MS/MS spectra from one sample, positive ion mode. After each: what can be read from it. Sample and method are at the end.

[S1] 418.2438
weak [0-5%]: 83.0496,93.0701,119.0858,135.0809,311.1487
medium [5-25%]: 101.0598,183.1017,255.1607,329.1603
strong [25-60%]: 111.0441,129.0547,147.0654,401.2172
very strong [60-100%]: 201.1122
Composition C20H36NO8+; not identified further. tR 9.2 min.
Peak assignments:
101.0598 = C5H9O2+
111.0441 = C6H7O2+
129.0547 = C6H9O3+
147.0654 = C6H11O4+
183.1017 = C10H15O3+
201.1122 = C10H17O4+
329.1603 = C16H25O7+ (C4H11NO lost)
401.2172 = C20H33O8+ (NH3 lost)

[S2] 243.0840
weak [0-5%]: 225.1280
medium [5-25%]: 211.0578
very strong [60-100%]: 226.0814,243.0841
Likely formula C15H14OS ([M+H]+, ion C15H15OS+). tR 9.1 min.
Ranked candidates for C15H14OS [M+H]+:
9,9-dimethylthioxanthene 10-oxide, CC1(C)c2ccccc2S(=O)c2ccccc21, p=0.10
2,7-dimethyl-9H-thioxanthene 10-oxide, Cc1ccc2c(c1)Cc1cc(C)ccc1S2=O, p=0.07
2-ethyl-8-methyldibenzothiophene 5-oxide, CCc1ccc2c(c1)-c1cc(C)ccc1S2=O, p=0.04
1,2-dimethyl-9H-thioxanthene 10-oxide, Cc1ccc2c(c1C)Cc1ccccc1S2=O, p=0.04
not listed, p=0.75
Peak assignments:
211.0578 = C14H11S+ (CH4O lost)
226.0814 = C15H14S+•
243.0841 = C15H15OS+ (precursor)

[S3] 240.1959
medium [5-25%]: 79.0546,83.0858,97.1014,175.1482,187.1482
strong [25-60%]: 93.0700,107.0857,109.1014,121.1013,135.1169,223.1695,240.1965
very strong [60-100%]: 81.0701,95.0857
Composition C14H26NO2+; not identified further. tR 9.0 min.
Peak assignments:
79.0546 = C6H7+
81.0701 = C6H9+
83.0858 = C6H11+
93.0700 = C7H9+
95.0857 = C7H11+
97.1014 = C7H13+
107.0857 = C8H11+
109.1014 = C8H13+
121.1013 = C9H13+
135.1169 = C10H15+
175.1482 = C13H19+ (CH7NO2 lost)
187.1482 = C14H19+ (2 H2O + NH3 lost)
223.1695 = C14H23O2+ (NH3 lost)
240.1965 = C14H26NO2+ (precursor)

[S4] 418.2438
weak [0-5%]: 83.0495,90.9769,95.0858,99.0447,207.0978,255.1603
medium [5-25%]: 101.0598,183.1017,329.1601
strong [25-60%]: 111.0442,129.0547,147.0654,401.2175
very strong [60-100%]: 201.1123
Tentative: (AA-BD)2 cylic (C20H32O8, [M+NH4]+), O=C1CCCCC(=O)OCCCCOC(=O)CCCCC(=O)OCCCCO1, or a close isomer. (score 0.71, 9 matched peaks). tR 8.9 min.
Peak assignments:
83.0495 = C5H7O+
101.0598 = C5H9O2+
111.0442 = C6H7O2+
129.0547 = C6H9O3+
147.0654 = C6H11O4+
183.1017 = C10H15O3+
201.1123 = C10H17O4+
255.1603 = C14H23O4+
401.2175 = C20H33O8+ (NH3 lost)

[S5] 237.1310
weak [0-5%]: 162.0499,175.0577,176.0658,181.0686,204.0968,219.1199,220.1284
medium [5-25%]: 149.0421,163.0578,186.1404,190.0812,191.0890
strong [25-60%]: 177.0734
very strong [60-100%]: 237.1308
Composition C14H21OS+; not identified further. tR 8.8 min.
Peak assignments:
149.0421 = C9H9S+ (C5H12O lost)
163.0578 = C10H11S+ (C4H10O lost)
175.0577 = C11H11S+ (C3H10O lost)
177.0734 = C11H13S+ (C3H8O lost)
181.0686 = C10H13OS+ (C4H8 lost)
186.1404 = C14H18+•
190.0812 = C12H14S+•
191.0890 = C12H15S+ (C2H6O lost)
219.1199 = C14H19S+ (H2O lost)
220.1284 = C14H20S+•
237.1308 = C14H21OS+ (precursor)

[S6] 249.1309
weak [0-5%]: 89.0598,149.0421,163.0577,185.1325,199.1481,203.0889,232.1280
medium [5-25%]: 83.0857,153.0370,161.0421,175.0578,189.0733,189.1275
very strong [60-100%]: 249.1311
Best ion formula, uncertain: C15H21OS+. tR 8.9 min.
Peak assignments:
83.0857 = C6H11+
149.0421 = C9H9S+
153.0370 = C8H9OS+ (C7H12 lost)
161.0421 = C10H9S+ (C5H12O lost)
163.0577 = C10H11S+ (C5H10O lost)
175.0578 = C11H11S+ (C4H10O lost)
185.1325 = C14H17+ (CH4OS lost)
189.0733 = C12H13S+ (C3H8O lost)
189.1275 = C13H17O+ (C2H4S lost)
199.1481 = C15H19+ (H2OS lost)
203.0889 = C13H15S+ (C2H6O lost)
232.1280 = C15H20S+•
249.1311 = C15H21OS+ (precursor)

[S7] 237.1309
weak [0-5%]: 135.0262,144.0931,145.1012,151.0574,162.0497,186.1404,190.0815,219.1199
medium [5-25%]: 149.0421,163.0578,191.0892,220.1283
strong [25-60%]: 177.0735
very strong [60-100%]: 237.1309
Composition C14H21OS+; not identified further. tR 9.0 min.
Peak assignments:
135.0262 = C8H7S+
145.1012 = C11H13+ (C3H8OS lost)
149.0421 = C9H9S+ (C5H12O lost)
151.0574 = C9H11S+ (C5H10O lost)
163.0578 = C10H11S+ (C4H10O lost)
177.0735 = C11H13S+ (C3H8O lost)
191.0892 = C12H15S+ (C2H6O lost)
219.1199 = C14H19S+ (H2O lost)
220.1283 = C14H20S+•
237.1309 = C14H21OS+ (precursor)

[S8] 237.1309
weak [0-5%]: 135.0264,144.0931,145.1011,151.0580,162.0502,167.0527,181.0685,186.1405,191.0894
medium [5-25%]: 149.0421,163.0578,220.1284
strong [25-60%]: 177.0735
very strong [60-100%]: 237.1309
Composition C14H21OS+; not identified further. tR 9.2 min.
Peak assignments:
135.0264 = C8H7S+
145.1011 = C11H13+ (C3H8OS lost)
149.0421 = C9H9S+ (C5H12O lost)
151.0580 = C9H11S+ (C5H10O lost)
163.0578 = C10H11S+ (C4H10O lost)
167.0527 = C9H11OS+ (C5H10 lost)
177.0735 = C11H13S+ (C3H8O lost)
181.0685 = C10H13OS+ (C4H8 lost)
191.0894 = C12H15S+ (C2H6O lost)
220.1284 = C14H20S+•
237.1309 = C14H21OS+ (precursor)

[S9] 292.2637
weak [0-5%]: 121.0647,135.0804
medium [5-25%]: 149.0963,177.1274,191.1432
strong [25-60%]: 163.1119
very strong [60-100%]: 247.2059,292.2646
Composition C19H34NO+; not identified further. Class: Benzene and substituted derivatives. tR 9.0 min.
Peak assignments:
135.0804 = C9H11O+
149.0963 = C10H13O+
163.1119 = C11H15O+
177.1274 = C12H17O+
191.1432 = C13H19O+
247.2059 = C17H27O+ (C2H7N lost)
292.2646 = C19H34NO+ (precursor)

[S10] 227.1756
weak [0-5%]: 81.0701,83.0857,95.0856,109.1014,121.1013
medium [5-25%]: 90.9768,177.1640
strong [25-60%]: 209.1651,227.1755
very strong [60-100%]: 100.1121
Composition C12H23N2O2+; not identified further. tR 8.8 min.
Peak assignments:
95.0856 = C7H11+
100.1121 = C6H14N+
209.1651 = C12H21N2O+ (H2O lost)
227.1755 = C12H23N2O2+ (precursor)

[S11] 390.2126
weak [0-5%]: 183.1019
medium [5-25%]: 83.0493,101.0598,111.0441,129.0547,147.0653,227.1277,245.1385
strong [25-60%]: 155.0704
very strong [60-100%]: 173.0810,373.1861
Likely formula C18H28O8 ([M+NH4]+, ion C18H32NO8+). tR 8.8 min.
Ranked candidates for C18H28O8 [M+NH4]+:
O=C1CCCCC(=O)OCCOC(=O)CCCCC(=O)OCCCCO1 (in silico), p=0.11
not listed, p=0.89
Peak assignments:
83.0493 = C5H7O+
101.0598 = C5H9O2+
111.0441 = C6H7O2+
129.0547 = C6H9O3+
147.0653 = C6H11O4+
155.0704 = C8H11O3+
173.0810 = C8H13O4+
227.1277 = C12H19O4+
245.1385 = C12H21O5+
373.1861 = C18H29O8+ (NH3 lost)

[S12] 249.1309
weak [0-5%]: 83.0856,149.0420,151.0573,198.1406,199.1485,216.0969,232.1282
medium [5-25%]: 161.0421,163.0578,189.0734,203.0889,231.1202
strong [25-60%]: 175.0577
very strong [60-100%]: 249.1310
Composition C15H21OS+; not identified further. tR 9.1 min.
Peak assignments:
83.0856 = C6H11+
149.0420 = C9H9S+
151.0573 = C9H11S+ (C6H10O lost)
161.0421 = C10H9S+ (C5H12O lost)
163.0578 = C10H11S+ (C5H10O lost)
175.0577 = C11H11S+ (C4H10O lost)
189.0734 = C12H13S+ (C3H8O lost)
199.1485 = C15H19+ (H2OS lost)
203.0889 = C13H15S+ (C2H6O lost)
216.0969 = C14H16S+•
231.1202 = C15H19S+ (H2O lost)
249.1310 = C15H21OS+ (precursor)

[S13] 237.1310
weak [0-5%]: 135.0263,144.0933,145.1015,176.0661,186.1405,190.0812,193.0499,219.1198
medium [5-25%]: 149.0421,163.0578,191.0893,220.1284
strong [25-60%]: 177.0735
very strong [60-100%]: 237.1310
Composition C14H21OS+; not identified further. tR 9.1 min.
Peak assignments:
135.0263 = C8H7S+
145.1015 = C11H13+ (C3H8OS lost)
149.0421 = C9H9S+ (C5H12O lost)
163.0578 = C10H11S+ (C4H10O lost)
177.0735 = C11H13S+ (C3H8O lost)
190.0812 = C12H14S+•
191.0893 = C12H15S+ (C2H6O lost)
219.1198 = C14H19S+ (H2O lost)
220.1284 = C14H20S+•
237.1310 = C14H21OS+ (precursor)

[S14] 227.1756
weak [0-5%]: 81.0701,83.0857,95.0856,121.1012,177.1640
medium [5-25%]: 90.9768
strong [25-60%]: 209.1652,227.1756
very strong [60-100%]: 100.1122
Composition C12H23N2O2+; not identified further. tR 8.9 min.
Peak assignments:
83.0857 = C6H11+
95.0856 = C7H11+
100.1122 = C6H14N+
209.1652 = C12H21N2O+ (H2O lost)
227.1756 = C12H23N2O2+ (precursor)

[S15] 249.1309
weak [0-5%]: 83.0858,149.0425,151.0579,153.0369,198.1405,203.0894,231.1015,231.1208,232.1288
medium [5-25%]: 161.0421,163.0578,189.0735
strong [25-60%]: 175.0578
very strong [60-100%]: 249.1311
Composition C15H21OS+; not identified further. tR 9.0 min.
Peak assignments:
83.0858 = C6H11+
149.0425 = C9H9S+
151.0579 = C9H11S+ (C6H10O lost)
153.0369 = C8H9OS+ (C7H12 lost)
161.0421 = C10H9S+ (C5H12O lost)
163.0578 = C10H11S+ (C5H10O lost)
175.0578 = C11H11S+ (C4H10O lost)
189.0735 = C12H13S+ (C3H8O lost)
198.1405 = C15H18+•
203.0894 = C13H15S+ (C2H6O lost)
231.1208 = C15H19S+ (H2O lost)
249.1311 = C15H21OS+ (precursor)

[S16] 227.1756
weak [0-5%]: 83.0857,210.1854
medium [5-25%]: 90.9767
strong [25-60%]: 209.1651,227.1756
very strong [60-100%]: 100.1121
Composition C12H23N2O2+; not identified further. tR 9.3 min.
Peak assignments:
83.0857 = C6H11+
100.1121 = C6H14N+
209.1651 = C12H21N2O+ (H2O lost)
227.1756 = C12H23N2O2+ (precursor)

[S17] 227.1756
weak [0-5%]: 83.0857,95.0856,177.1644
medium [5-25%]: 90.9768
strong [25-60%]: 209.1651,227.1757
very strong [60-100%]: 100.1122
Composition C12H23N2O2+; not identified further. tR 9.1 min.
Peak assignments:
100.1122 = C6H14N+
209.1651 = C12H21N2O+ (H2O lost)
227.1757 = C12H23N2O2+ (precursor)

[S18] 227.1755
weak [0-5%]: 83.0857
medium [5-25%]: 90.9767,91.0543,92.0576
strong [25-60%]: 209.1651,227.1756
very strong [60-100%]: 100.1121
Composition C12H23N2O2+; not identified further. tR 9.2 min.
Peak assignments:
83.0857 = C6H11+
91.0543 = C7H7+
100.1121 = C6H14N+
209.1651 = C12H21N2O+ (H2O lost)
227.1756 = C12H23N2O2+ (precursor)

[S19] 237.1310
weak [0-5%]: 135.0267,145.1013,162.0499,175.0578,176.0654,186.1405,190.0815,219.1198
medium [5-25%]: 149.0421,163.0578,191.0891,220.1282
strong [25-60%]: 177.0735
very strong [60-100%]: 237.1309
Composition C14H21OS+; not identified further. tR 8.9 min.
Peak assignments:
135.0267 = C8H7S+
145.1013 = C11H13+ (C3H8OS lost)
149.0421 = C9H9S+ (C5H12O lost)
162.0499 = C10H10S+•
163.0578 = C10H11S+ (C4H10O lost)
175.0578 = C11H11S+ (C3H10O lost)
177.0735 = C11H13S+ (C3H8O lost)
186.1405 = C14H18+•
190.0815 = C12H14S+•
191.0891 = C12H15S+ (C2H6O lost)
219.1198 = C14H19S+ (H2O lost)
220.1282 = C14H20S+•
237.1309 = C14H21OS+ (precursor)

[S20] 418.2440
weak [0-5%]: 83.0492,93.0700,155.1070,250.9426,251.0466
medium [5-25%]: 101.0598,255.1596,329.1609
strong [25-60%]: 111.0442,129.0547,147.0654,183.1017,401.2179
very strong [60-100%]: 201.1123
Composition C20H36NO8+; not identified further. tR 9.1 min.
Peak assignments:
101.0598 = C5H9O2+
111.0442 = C6H7O2+
129.0547 = C6H9O3+
147.0654 = C6H11O4+
183.1017 = C10H15O3+
201.1123 = C10H17O4+
255.1596 = C14H23O4+
329.1609 = C16H25O7+ (C4H11NO lost)
401.2179 = C20H33O8+ (NH3 lost)

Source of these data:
Source given for the study: environmental samples
Acquired on: Q Exactive
Study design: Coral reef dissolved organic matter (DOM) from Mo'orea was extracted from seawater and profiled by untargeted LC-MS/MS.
Setting: coral reef, Mo'orea
Method: Q Exactive LC-MS/MS, PPL extract
Material: seawater DOM (PPL extract)
Dataset: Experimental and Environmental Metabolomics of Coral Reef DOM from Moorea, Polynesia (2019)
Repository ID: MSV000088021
